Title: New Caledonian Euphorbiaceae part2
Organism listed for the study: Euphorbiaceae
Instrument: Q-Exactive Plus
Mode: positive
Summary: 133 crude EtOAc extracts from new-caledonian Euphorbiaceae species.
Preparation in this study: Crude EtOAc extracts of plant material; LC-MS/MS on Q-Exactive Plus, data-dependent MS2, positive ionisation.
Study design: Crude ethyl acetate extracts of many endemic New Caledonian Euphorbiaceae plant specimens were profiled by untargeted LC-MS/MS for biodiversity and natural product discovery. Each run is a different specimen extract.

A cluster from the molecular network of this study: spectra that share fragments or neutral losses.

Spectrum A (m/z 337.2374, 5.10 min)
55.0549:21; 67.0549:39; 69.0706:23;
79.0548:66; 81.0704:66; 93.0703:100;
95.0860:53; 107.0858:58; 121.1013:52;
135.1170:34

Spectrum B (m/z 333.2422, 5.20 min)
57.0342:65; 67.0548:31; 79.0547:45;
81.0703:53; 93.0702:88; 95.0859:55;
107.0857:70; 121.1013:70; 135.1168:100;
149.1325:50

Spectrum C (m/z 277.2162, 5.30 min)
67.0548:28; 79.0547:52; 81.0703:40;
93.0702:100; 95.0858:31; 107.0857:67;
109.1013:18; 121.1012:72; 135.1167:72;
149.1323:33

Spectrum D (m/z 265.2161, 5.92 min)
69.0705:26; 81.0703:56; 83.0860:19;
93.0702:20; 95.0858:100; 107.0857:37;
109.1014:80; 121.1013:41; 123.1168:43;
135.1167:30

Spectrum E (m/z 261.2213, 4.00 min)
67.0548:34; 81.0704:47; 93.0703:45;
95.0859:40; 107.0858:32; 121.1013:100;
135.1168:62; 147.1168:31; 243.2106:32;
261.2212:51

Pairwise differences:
A - C: 60.0212 (+C2H4O2)
B - C: 56.0261 (+C3H4O)
C - E: 15.9948 (+O)
C - D: 12.0001 (+C)

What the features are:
C: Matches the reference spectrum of FA 18:3;O: C18H30O3, ion [M+H-H2O]+. (fatty acid)
A: Fragments: 107.0858 C8H11+, 95.0860 C7H11+, 93.0703 C7H9+, 81.0704 C6H9+, 79.0548 C6H7+, 67.0549 C5H7+. Neutral formula C20H34O5 ([M+H-H2O]+); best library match Prostaglandin H1, SMILES CCCCCC(O)C=CC1C2CC(OO2)C1CCCCCCC(=O)O. Class: Lipids and lipid-like molecules / Fatty Acyls.
B: [M+H]+ of C21H32O3; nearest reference C=CCCC=CC#CCCCCCCCCC1C(=O)OC(C)C1O, or a close isomer. Compound class: Lactones.
E: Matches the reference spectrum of FA 18:3: C18H30O2, ion [M+H-H2O]+. Class: fatty acid.
D: Fragment formulas: 109.1014 C8H13+, 95.0858 C7H11+. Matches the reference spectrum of FA 17:2;O: C17H30O3, ion [M+H-H2O]+. Belongs to fatty acid.
